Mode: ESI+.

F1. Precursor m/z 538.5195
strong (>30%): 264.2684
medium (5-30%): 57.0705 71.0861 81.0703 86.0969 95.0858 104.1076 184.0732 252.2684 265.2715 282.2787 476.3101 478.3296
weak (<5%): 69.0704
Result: Fragments are those of a ceramide. Mass fits Cer 18:1;O2/16:0, C34H67NO3, as [M+H]+. Eluted at 64.5 min.
Peak formulas, by exact mass: m/z 57.0705 C4H9+; m/z 69.0704 C5H9+; m/z 71.0861 C5H11+; m/z 81.0703 C6H9+; m/z 95.0858 C7H11+; m/z 252.2684 C17H34N+; m/z 264.2684 C18H34N+

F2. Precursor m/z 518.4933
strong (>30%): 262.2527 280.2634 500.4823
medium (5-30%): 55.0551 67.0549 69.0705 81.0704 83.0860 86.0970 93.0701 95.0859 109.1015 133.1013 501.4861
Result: Ion formula C34H64NO2+; adduct and structure open. Confidence 0.93. Eluted at 66.8 min.
Peak formulas, by exact mass: m/z 55.0551 C4H7+; m/z 67.0549 C5H7+; m/z 69.0705 C5H9+; m/z 81.0704 C6H9+; m/z 83.0860 C6H11+; m/z 86.0970 C5H12N+; m/z 93.0701 C7H9+; m/z 95.0859 C7H11+; m/z 109.1015 C8H13+; m/z 133.1013 C10H13+; m/z 262.2527 C18H32N+; m/z 280.2634 C18H34NO+; m/z 500.4823 C34H62NO+ (H2O lost)

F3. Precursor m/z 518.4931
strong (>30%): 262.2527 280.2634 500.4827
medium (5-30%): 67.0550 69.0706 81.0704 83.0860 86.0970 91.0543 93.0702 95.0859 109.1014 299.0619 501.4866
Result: Ion formula C34H64NO2+; adduct and structure open. Confidence 0.93. Eluted at 66.7 min.
Peak formulas, by exact mass: m/z 67.0550 C5H7+; m/z 69.0706 C5H9+; m/z 81.0704 C6H9+; m/z 83.0860 C6H11+; m/z 86.0970 C5H12N+; m/z 91.0543 C7H7+; m/z 93.0702 C7H9+; m/z 95.0859 C7H11+; m/z 109.1014 C8H13+; m/z 262.2527 C18H32N+; m/z 280.2634 C18H34NO+; m/z 500.4827 C34H62NO+ (H2O lost)

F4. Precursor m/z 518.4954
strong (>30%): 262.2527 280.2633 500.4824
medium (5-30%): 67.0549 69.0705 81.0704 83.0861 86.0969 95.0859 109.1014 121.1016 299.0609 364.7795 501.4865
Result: Likely formula C34H65NO3 ([M+H-H2O]+, ion C34H64NO2+). Confidence 0.92. Eluted at 66.1 min.
Peak formulas, by exact mass: m/z 67.0549 C5H7+; m/z 69.0705 C5H9+; m/z 81.0704 C6H9+; m/z 83.0861 C6H11+; m/z 86.0969 C5H12N+; m/z 95.0859 C7H11+; m/z 109.1014 C8H13+; m/z 121.1016 C9H13+; m/z 262.2527 C18H32N+; m/z 280.2633 C18H34NO+; m/z 500.4824 C34H62NO+ (H2O lost)

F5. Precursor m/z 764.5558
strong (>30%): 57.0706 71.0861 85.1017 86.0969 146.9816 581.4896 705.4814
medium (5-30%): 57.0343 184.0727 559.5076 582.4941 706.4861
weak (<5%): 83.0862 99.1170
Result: [M+Na]+ of PC O-34:3, C42H80NO7P. Confidence 0.94. Eluted at 67.2 min.
Peak formulas, by exact mass: m/z 57.0343 C3H5O+; m/z 57.0706 C4H9+; m/z 71.0861 C5H11+; m/z 83.0862 C6H11+; m/z 85.1017 C6H13+; m/z 86.0969 C5H12N+; m/z 99.1170 C7H15+; m/z 146.9816 C2H5NaO4P+; m/z 559.5076 C35H68NaO3+

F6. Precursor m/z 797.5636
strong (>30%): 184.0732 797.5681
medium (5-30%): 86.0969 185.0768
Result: No annotation. Eluted at 67.3 min.

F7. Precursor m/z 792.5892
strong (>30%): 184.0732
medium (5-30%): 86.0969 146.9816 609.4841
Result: [M+H]+ of PC O-38:6, C46H82NO7P. Confidence 0.91. Eluted at 66.7 min.
Peak formulas, by exact mass: m/z 86.0969 C5H12N+; m/z 184.0732 C5H15NO4P+

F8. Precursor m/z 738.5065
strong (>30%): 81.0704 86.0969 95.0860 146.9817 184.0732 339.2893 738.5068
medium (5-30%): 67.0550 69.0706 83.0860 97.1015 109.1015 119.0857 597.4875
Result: Ion formula C41H73NO8P+; adduct and structure open. Class: Glycerophospholipids. Confidence 0.93. Eluted at 66.4 min.
Peak formulas, by exact mass: m/z 67.0550 C5H7+; m/z 69.0706 C5H9+; m/z 81.0704 C6H9+; m/z 83.0860 C6H11+; m/z 86.0969 C5H12N+; m/z 95.0860 C7H11+; m/z 97.1015 C7H13+; m/z 109.1015 C8H13+; m/z 119.0857 C9H11+; m/z 184.0732 C5H15NO4P+; m/z 339.2893 C21H39O3+; m/z 738.5068 C41H73NO8P+ precursor

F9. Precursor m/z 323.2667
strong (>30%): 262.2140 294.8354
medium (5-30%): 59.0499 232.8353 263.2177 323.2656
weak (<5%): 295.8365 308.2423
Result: Unknown. Eluted at 66.7 min.

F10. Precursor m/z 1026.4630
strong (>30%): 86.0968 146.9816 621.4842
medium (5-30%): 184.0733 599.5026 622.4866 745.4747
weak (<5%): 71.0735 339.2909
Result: Not annotated. Eluted at 65.5 min.

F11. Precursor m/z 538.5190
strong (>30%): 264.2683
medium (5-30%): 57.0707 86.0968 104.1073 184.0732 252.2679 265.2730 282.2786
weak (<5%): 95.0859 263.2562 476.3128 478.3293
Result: [M+H]+ of Cer 18:1;O2/16:0, C34H67NO3 (rule-based lipid annotation). Eluted at 64.3 min.
Peak formulas, by exact mass: m/z 57.0707 C4H9+; m/z 95.0859 C7H11+; m/z 264.2683 C18H34N+

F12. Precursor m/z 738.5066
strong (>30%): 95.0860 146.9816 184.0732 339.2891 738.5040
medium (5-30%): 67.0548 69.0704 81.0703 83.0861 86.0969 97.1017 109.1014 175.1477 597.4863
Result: Ion formula C41H73NO8P+; adduct and structure open. Class: Glycerophospholipids. Confidence 0.93. Eluted at 66.9 min.
Peak formulas, by exact mass: m/z 67.0548 C5H7+; m/z 69.0704 C5H9+; m/z 81.0703 C6H9+; m/z 83.0861 C6H11+; m/z 86.0969 C5H12N+; m/z 95.0860 C7H11+; m/z 97.1017 C7H13+; m/z 109.1014 C8H13+; m/z 175.1477 C13H19+; m/z 184.0732 C5H15NO4P+; m/z 339.2891 C21H39O3+; m/z 738.5040 C41H73NO8P+ precursor

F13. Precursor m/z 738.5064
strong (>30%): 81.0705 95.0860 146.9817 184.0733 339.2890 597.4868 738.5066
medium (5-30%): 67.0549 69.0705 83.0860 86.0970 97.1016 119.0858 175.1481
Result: Ion formula C41H73NO8P+; adduct and structure open. Class: Glycerophospholipids. Confidence 0.93. Eluted at 66.8 min.
Peak formulas, by exact mass: m/z 67.0549 C5H7+; m/z 69.0705 C5H9+; m/z 81.0705 C6H9+; m/z 83.0860 C6H11+; m/z 86.0970 C5H12N+; m/z 95.0860 C7H11+; m/z 97.1016 C7H13+; m/z 119.0858 C9H11+; m/z 175.1481 C13H19+; m/z 184.0733 C5H15NO4P+; m/z 738.5066 C41H73NO8P+ precursor

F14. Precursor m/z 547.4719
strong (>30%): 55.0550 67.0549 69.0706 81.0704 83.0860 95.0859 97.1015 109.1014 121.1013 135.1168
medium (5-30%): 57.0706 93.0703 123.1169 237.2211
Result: Ion formula C35H63O4+; adduct and structure open. Class: Glycerolipids. Confidence 0.99. Eluted at 67.0 min.
Peak formulas, by exact mass: m/z 55.0550 C4H7+; m/z 57.0706 C4H9+; m/z 67.0549 C5H7+; m/z 69.0706 C5H9+; m/z 81.0704 C6H9+; m/z 83.0860 C6H11+; m/z 93.0703 C7H9+; m/z 95.0859 C7H11+; m/z 97.1015 C7H13+; m/z 109.1014 C8H13+; m/z 121.1013 C9H13+; m/z 123.1169 C9H15+; m/z 135.1168 C10H15+; m/z 237.2211 C16H29O+

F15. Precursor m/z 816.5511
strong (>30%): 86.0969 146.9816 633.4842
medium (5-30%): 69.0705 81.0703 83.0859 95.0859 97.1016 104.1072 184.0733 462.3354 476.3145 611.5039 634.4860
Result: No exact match. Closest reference: PC 36:4 ([M+Na]+ 804.5514), shifted by +12.0000 (+C). So [M+Na]+ of C45H80NO8P. Treat the relationship as a lead only. Eluted at 65.0 min.
Peak formulas, by exact mass: m/z 81.0703 C6H9+; m/z 83.0859 C6H11+; m/z 86.0969 C5H12N+; m/z 95.0859 C7H11+; m/z 97.1016 C7H13+; m/z 146.9816 C2H5NaO4P+; m/z 633.4842 C33H71NaO7P+

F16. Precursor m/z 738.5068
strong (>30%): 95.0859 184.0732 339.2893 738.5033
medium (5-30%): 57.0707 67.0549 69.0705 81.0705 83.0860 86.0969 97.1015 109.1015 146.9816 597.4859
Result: Ion formula C41H73NO8P+; adduct and structure open. Class: Glycerophospholipids. Confidence 0.93. Eluted at 67.2 min.
Peak formulas, by exact mass: m/z 57.0707 C4H9+; m/z 67.0549 C5H7+; m/z 69.0705 C5H9+; m/z 81.0705 C6H9+; m/z 83.0860 C6H11+; m/z 86.0969 C5H12N+; m/z 95.0859 C7H11+; m/z 97.1015 C7H13+; m/z 109.1015 C8H13+; m/z 184.0732 C5H15NO4P+; m/z 339.2893 C21H39O3+; m/z 738.5033 C41H73NO8P+ precursor

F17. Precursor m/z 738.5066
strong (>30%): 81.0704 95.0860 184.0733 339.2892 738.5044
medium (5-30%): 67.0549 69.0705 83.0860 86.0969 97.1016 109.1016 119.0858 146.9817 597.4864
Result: Ion formula C41H73NO8P+; adduct and structure open. Confidence 0.93. Eluted at 67.0 min.
Peak formulas, by exact mass: m/z 67.0549 C5H7+; m/z 69.0705 C5H9+; m/z 81.0704 C6H9+; m/z 83.0860 C6H11+; m/z 86.0969 C5H12N+; m/z 95.0860 C7H11+; m/z 97.1016 C7H13+; m/z 109.1016 C8H13+; m/z 119.0858 C9H11+; m/z 184.0733 C5H15NO4P+; m/z 339.2892 C21H39O3+; m/z 738.5044 C41H73NO8P+ precursor

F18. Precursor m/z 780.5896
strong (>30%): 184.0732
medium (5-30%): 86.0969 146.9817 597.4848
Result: Likely formula C45H82NO7P ([M+H]+, ion C45H83NO7P+). Class: Glycerophospholipids. Confidence 0.94. Eluted at 67.3 min.
Peak formulas, by exact mass: m/z 86.0969 C5H12N+; m/z 184.0732 C5H15NO4P+; m/z 597.4848 C32H70O7P+

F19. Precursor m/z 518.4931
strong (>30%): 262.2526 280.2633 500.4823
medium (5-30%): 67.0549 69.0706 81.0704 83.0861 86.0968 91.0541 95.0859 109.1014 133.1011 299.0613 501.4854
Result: Likely formula C34H65NO3 ([M+H-H2O]+, ion C34H64NO2+). Confidence 0.93. Eluted at 67.1 min.
Peak formulas, by exact mass: m/z 67.0549 C5H7+; m/z 69.0706 C5H9+; m/z 81.0704 C6H9+; m/z 83.0861 C6H11+; m/z 86.0968 C5H12N+; m/z 91.0541 C7H7+; m/z 95.0859 C7H11+; m/z 109.1014 C8H13+; m/z 133.1011 C10H13+; m/z 280.2633 C18H34NO+; m/z 500.4823 C34H62NO+ (H2O lost)

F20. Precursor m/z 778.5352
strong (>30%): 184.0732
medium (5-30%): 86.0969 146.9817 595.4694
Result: Ion formula C42H78NNaO8P+; adduct and structure open. Class: Glycerophospholipids. Confidence 0.97. Eluted at 64.3 min.
Peak formulas, by exact mass: m/z 86.0969 C5H12N+; m/z 146.9817 C2H5NaO4P+

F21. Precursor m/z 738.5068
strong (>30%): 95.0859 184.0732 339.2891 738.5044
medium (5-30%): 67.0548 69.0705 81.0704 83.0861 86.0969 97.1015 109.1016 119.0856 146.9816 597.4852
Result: Ion formula C41H73NO8P+; adduct and structure open. Class: Glycerophospholipids. Confidence 0.93. Eluted at 66.5 min.
Peak formulas, by exact mass: m/z 67.0548 C5H7+; m/z 69.0705 C5H9+; m/z 81.0704 C6H9+; m/z 83.0861 C6H11+; m/z 86.0969 C5H12N+; m/z 95.0859 C7H11+; m/z 97.1015 C7H13+; m/z 109.1016 C8H13+; m/z 119.0856 C9H11+; m/z 184.0732 C5H15NO4P+; m/z 339.2891 C21H39O3+; m/z 738.5044 C41H73NO8P+ precursor

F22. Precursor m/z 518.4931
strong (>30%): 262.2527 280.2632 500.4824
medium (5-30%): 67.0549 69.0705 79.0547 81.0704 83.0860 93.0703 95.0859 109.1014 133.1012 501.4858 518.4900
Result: Likely formula C34H65NO3 ([M+H-H2O]+, ion C34H64NO2+). Confidence 0.93. Eluted at 66.6 min.
Peak formulas, by exact mass: m/z 67.0549 C5H7+; m/z 69.0705 C5H9+; m/z 79.0547 C6H7+; m/z 81.0704 C6H9+; m/z 83.0860 C6H11+; m/z 93.0703 C7H9+; m/z 95.0859 C7H11+; m/z 109.1014 C8H13+; m/z 133.1012 C10H13+; m/z 262.2527 C18H32N+; m/z 500.4824 C34H62NO+ (H2O lost); m/z 518.4900 C34H64NO2+ precursor

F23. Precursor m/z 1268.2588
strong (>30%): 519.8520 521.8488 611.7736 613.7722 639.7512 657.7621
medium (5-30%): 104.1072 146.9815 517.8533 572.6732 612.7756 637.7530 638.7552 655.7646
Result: Unassigned. Eluted at 66.2 min.

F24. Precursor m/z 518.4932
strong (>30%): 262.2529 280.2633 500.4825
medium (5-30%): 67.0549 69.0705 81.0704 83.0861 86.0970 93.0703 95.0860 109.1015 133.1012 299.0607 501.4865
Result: Ion formula C34H64NO2+; adduct and structure open. Confidence 0.93. Eluted at 67.0 min.
Peak formulas, by exact mass: m/z 67.0549 C5H7+; m/z 69.0705 C5H9+; m/z 81.0704 C6H9+; m/z 83.0861 C6H11+; m/z 86.0970 C5H12N+; m/z 93.0703 C7H9+; m/z 95.0860 C7H11+; m/z 109.1015 C8H13+; m/z 133.1012 C10H13+; m/z 262.2529 C18H32N+; m/z 280.2633 C18H34NO+; m/z 500.4825 C34H62NO+ (H2O lost)

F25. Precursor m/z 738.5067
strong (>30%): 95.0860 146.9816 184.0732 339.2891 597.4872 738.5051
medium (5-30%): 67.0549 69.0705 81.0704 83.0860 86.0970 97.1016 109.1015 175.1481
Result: Ion formula C41H73NO8P+; adduct and structure open. Class: Glycerophospholipids. Confidence 0.99. Eluted at 66.7 min.
Peak formulas, by exact mass: m/z 67.0549 C5H7+; m/z 69.0705 C5H9+; m/z 81.0704 C6H9+; m/z 83.0860 C6H11+; m/z 86.0970 C5H12N+; m/z 95.0860 C7H11+; m/z 97.1016 C7H13+; m/z 109.1015 C8H13+; m/z 175.1481 C13H19+; m/z 184.0732 C5H15NO4P+; m/z 339.2891 C21H39O3+; m/z 738.5051 C41H73NO8P+ precursor

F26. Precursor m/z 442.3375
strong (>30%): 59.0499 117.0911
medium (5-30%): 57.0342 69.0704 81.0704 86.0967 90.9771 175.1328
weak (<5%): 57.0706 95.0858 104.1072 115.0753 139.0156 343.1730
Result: PPG (7), CC(O)COC(C)COC(C)COC(C)COC(C)COC(C)COC(C)CO or a close isomer (C21H44O8, [M+NH4]+). Class: Organooxygen compounds. Confidence 0.91. Eluted at 65.1 min.
Peak formulas, by exact mass: m/z 57.0342 C3H5O+; m/z 57.0706 C4H9+; m/z 59.0499 C3H7O+; m/z 69.0704 C5H9+; m/z 81.0704 C6H9+; m/z 95.0858 C7H11+; m/z 115.0753 C6H11O2+; m/z 117.0911 C6H13O2+; m/z 175.1328 C9H19O3+
Chance of each structure for C21H44O8 [M+NH4]+: PPG (7), CC(O)COC(C)COC(C)COC(C)COC(C)COC(C)COC(C)CO (0.33); CC(O)COCC(C)OCC(C)OCC(C)OCC(C)OCC(C)OCC(C)O (0.06); not listed (0.61)

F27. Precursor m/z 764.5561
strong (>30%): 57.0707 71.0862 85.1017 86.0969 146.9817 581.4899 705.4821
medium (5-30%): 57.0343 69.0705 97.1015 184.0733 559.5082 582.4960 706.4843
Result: Ion formula C42H80NNaO7P+; adduct and structure open. Class: Glycerophospholipids. Confidence 0.98. Eluted at 67.1 min.
Peak formulas, by exact mass: m/z 57.0343 C3H5O+; m/z 57.0707 C4H9+; m/z 69.0705 C5H9+; m/z 71.0862 C5H11+; m/z 85.1017 C6H13+; m/z 86.0969 C5H12N+; m/z 97.1015 C7H13+; m/z 146.9817 C2H5NaO4P+; m/z 581.4899 C37H66NaO3+

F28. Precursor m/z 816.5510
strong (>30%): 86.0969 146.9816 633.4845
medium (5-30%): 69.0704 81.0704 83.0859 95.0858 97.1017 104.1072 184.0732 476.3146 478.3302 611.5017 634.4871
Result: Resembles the [M+Na]+ spectrum of PC 36:4 (m/z 804.5514); the precursor differs by +C. Likely C45H80NO8P, observed as [M+Na]+. The scaffold is a hypothesis. Eluted at 64.9 min.
Peak formulas, by exact mass: m/z 81.0704 C6H9+; m/z 83.0859 C6H11+; m/z 86.0969 C5H12N+; m/z 95.0858 C7H11+; m/z 97.1017 C7H13+; m/z 146.9816 C2H5NaO4P+; m/z 633.4845 C33H71NaO7P+

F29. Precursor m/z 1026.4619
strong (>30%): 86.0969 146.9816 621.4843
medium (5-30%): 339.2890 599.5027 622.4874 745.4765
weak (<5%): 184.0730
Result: Unknown. Eluted at 65.4 min.

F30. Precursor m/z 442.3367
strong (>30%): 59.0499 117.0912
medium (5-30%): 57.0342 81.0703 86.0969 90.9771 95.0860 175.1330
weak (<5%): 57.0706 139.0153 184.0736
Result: PPG (7), CC(O)COC(C)COC(C)COC(C)COC(C)COC(C)COC(C)CO or a close isomer (C21H44O8, [M+NH4]+). Confidence 0.91. Eluted at 65.4 min.
Peak formulas, by exact mass: m/z 57.0342 C3H5O+; m/z 57.0706 C4H9+; m/z 59.0499 C3H7O+; m/z 81.0703 C6H9+; m/z 95.0860 C7H11+; m/z 117.0912 C6H13O2+; m/z 175.1330 C9H19O3+
Chance of each structure for C21H44O8 [M+NH4]+: PPG (7), CC(O)COC(C)COC(C)COC(C)COC(C)COC(C)COC(C)CO (0.33); CC(O)COCC(C)OCC(C)OCC(C)OCC(C)OCC(C)OCC(C)O (0.06); not listed (0.61)

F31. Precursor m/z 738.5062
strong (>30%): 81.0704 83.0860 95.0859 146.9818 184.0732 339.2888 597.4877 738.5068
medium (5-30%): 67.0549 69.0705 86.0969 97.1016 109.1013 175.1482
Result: Ion formula C41H73NO8P+; adduct and structure open. Class: Glycerophospholipids. Confidence 0.93. Eluted at 66.3 min.
Peak formulas, by exact mass: m/z 67.0549 C5H7+; m/z 69.0705 C5H9+; m/z 81.0704 C6H9+; m/z 83.0860 C6H11+; m/z 86.0969 C5H12N+; m/z 95.0859 C7H11+; m/z 97.1016 C7H13+; m/z 109.1013 C8H13+; m/z 175.1482 C13H19+; m/z 184.0732 C5H15NO4P+; m/z 738.5068 C41H73NO8P+ precursor

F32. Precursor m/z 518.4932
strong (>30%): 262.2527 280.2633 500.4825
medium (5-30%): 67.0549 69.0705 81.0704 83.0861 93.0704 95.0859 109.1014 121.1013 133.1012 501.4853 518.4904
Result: Ion formula C34H64NO2+; adduct and structure open. Confidence 0.93. Eluted at 66.4 min.
Peak formulas, by exact mass: m/z 67.0549 C5H7+; m/z 69.0705 C5H9+; m/z 81.0704 C6H9+; m/z 83.0861 C6H11+; m/z 93.0704 C7H9+; m/z 95.0859 C7H11+; m/z 109.1014 C8H13+; m/z 121.1013 C9H13+; m/z 133.1012 C10H13+; m/z 262.2527 C18H32N+; m/z 280.2633 C18H34NO+; m/z 500.4825 C34H62NO+ (H2O lost); m/z 518.4904 C34H64NO2+ precursor

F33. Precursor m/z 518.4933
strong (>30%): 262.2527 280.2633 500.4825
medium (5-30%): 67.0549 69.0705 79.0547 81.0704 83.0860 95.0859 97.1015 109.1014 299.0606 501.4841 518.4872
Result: Ion formula C34H64NO2+; adduct and structure open. Confidence 0.93. Eluted at 66.3 min.
Peak formulas, by exact mass: m/z 67.0549 C5H7+; m/z 69.0705 C5H9+; m/z 79.0547 C6H7+; m/z 81.0704 C6H9+; m/z 83.0860 C6H11+; m/z 95.0859 C7H11+; m/z 97.1015 C7H13+; m/z 109.1014 C8H13+; m/z 262.2527 C18H32N+; m/z 280.2633 C18H34NO+; m/z 500.4825 C34H62NO+ (H2O lost)

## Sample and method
Source: Bathymodiolus childressi
Acquired on: Q Exactive
Preparation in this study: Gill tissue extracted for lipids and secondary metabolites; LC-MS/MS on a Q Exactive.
Material: gill tissue
Title: Bathymodiolus comp
MassIVE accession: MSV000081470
